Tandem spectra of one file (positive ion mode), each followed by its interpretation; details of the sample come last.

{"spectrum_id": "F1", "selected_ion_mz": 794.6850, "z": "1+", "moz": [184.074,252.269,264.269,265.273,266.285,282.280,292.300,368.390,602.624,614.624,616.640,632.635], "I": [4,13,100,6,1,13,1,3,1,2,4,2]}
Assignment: C48H92NO7+; most likely C48H93NO8 as [M+H-H2O]+. No structure assigned. RT 63.3 min.
Peak formulas, by exact mass: m/z 252.269 C17H34N+; m/z 264.269 C18H34N+; m/z 282.280 C18H36NO+; m/z 616.640 C42H82NO+

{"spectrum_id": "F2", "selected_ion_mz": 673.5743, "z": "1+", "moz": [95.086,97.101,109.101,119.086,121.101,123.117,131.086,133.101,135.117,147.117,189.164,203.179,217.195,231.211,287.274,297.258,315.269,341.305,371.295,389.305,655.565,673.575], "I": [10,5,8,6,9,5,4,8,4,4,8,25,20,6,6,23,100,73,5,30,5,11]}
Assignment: C43H77O5+; most likely C43H76O5 as [M+H]+. No structure assigned. RT 63.0 min.
Peak formulas, by exact mass: m/z 95.086 C7H11+; m/z 97.101 C7H13+; m/z 109.101 C8H13+; m/z 119.086 C9H11+; m/z 121.101 C9H13+; m/z 123.117 C9H15+; m/z 131.086 C10H11+; m/z 133.101 C10H13+; m/z 135.117 C10H15+; m/z 147.117 C11H15+; m/z 189.164 C14H21+; m/z 203.179 C15H23+; m/z 217.195 C16H25+; m/z 231.211 C17H27+; m/z 287.274 C21H35+; m/z 297.258 C22H33+; m/z 315.269 C22H35O+; m/z 341.305 C21H41O3+; m/z 371.295 C25H39O2+; m/z 389.305 C25H41O3+; m/z 655.565 C43H75O4+ (loss of H2O); m/z 673.575 C43H77O5+ precursor

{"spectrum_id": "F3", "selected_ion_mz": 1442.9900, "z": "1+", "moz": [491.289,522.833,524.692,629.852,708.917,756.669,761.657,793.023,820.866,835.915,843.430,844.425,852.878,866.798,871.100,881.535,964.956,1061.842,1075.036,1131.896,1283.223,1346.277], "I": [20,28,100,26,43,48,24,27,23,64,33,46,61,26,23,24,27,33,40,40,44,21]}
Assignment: No confident match or formula. RT 63.9 min.

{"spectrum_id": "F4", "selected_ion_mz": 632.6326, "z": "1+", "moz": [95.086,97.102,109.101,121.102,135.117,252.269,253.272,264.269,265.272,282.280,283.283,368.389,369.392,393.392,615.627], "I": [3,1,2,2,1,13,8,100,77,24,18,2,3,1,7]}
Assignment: Head-group and chain ions give ceramide: Cer 18:1;O2/24:0, C42H83NO3, [M+H-H2O]+. Double-bond positions are not determined. RT 63.4 min.
Peak formulas, by exact mass: m/z 252.269 C17H34N+; m/z 264.269 C18H34N+; m/z 282.280 C18H36NO+

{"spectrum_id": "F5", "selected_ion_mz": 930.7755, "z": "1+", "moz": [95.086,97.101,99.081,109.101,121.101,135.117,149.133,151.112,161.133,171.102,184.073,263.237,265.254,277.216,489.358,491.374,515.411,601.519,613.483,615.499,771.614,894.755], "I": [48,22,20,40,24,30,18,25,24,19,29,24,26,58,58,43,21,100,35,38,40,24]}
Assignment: Ion formula C57H104NO8+; adduct and structure open. RT 62.9 min.
Peak formulas, by exact mass: m/z 95.086 C7H11+; m/z 97.101 C7H13+; m/z 99.081 C6H11O+; m/z 109.101 C8H13+; m/z 121.101 C9H13+; m/z 135.117 C10H15+; m/z 149.133 C11H17+; m/z 151.112 C10H15O+; m/z 161.133 C12H17+; m/z 171.102 C9H15O3+; m/z 263.237 C18H31O+; m/z 265.254 C18H33O+; m/z 277.216 C18H29O2+; m/z 489.358 C30H49O5+; m/z 491.374 C30H51O5+; m/z 515.411 C33H55O4+; m/z 601.519 C39H69O4+; m/z 613.483 C39H65O5+; m/z 615.499 C39H67O5+; m/z 771.614 C48H83O7+; m/z 894.755 C57H100NO6+ (loss of 2 H2O)

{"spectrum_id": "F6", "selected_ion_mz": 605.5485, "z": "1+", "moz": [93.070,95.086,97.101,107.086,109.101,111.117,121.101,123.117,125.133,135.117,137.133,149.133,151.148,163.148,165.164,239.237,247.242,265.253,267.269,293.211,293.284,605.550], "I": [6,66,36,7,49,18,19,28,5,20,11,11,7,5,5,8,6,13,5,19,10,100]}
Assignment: C39H73O4+; most likely C39H74O5 as [M+H-H2O]+. No structure assigned. RT 63.2 min.
Peak formulas, by exact mass: m/z 93.070 C7H9+; m/z 95.086 C7H11+; m/z 97.101 C7H13+; m/z 107.086 C8H11+; m/z 109.101 C8H13+; m/z 111.117 C8H15+; m/z 121.101 C9H13+; m/z 123.117 C9H15+; m/z 125.133 C9H17+; m/z 135.117 C10H15+; m/z 137.133 C10H17+; m/z 149.133 C11H17+; m/z 151.148 C11H19+; m/z 163.148 C12H19+; m/z 165.164 C12H21+; m/z 239.237 C16H31O+; m/z 247.242 C18H31+; m/z 265.253 C18H33O+; m/z 267.269 C18H35O+; m/z 293.211 C18H29O3+; m/z 293.284 C20H37O+; m/z 605.550 C39H73O4+ precursor

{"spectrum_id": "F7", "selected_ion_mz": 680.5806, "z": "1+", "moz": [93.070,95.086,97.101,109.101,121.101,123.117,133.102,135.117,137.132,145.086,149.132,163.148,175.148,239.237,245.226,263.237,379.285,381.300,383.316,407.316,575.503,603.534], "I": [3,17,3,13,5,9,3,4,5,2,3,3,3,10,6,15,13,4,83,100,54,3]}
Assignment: C41H78NO6+; most likely C41H74O6 as [M+NH4]+. No structure assigned. Class: Glycerolipids. RT 63.6 min.
Peak formulas, by exact mass: m/z 95.086 C7H11+; m/z 109.101 C8H13+; m/z 121.101 C9H13+; m/z 123.117 C9H15+; m/z 137.132 C10H17+; m/z 239.237 C16H31O+; m/z 245.226 C18H29+; m/z 263.237 C18H31O+; m/z 379.285 C23H39O4+; m/z 381.300 C23H41O4+; m/z 383.316 C23H43O4+; m/z 407.316 C25H43O4+; m/z 575.503 C37H67O4+

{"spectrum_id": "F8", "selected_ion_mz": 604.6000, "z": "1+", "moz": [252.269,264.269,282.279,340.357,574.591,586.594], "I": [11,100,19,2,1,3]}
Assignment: Fragments are those of a ceramide. Mass fits Cer 18:1;O2/22:0, C40H79NO3, as [M+H-H2O]+. RT 63.6 min.
Peak formulas, by exact mass: m/z 252.269 C17H34N+; m/z 264.269 C18H34N+; m/z 282.279 C18H36NO+

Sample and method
Species: Mus musculus; MERS coronavirus
Mass spectrometer: LTQ Orbitrap Velos
Method: lipidomics LC-MS/MS positive mode, LTQ Orbitrap Velos, HSS T3
Time: day 2
Treatment: icMERS-CoV MA1 infection, 5x10^4 pfu
Material: lung
Dose: 5x10^4 pfu
Strain: C57BL/6J-hDPP4
Project: Mouse lung lipidome response to an icMERS coronavirus MM001
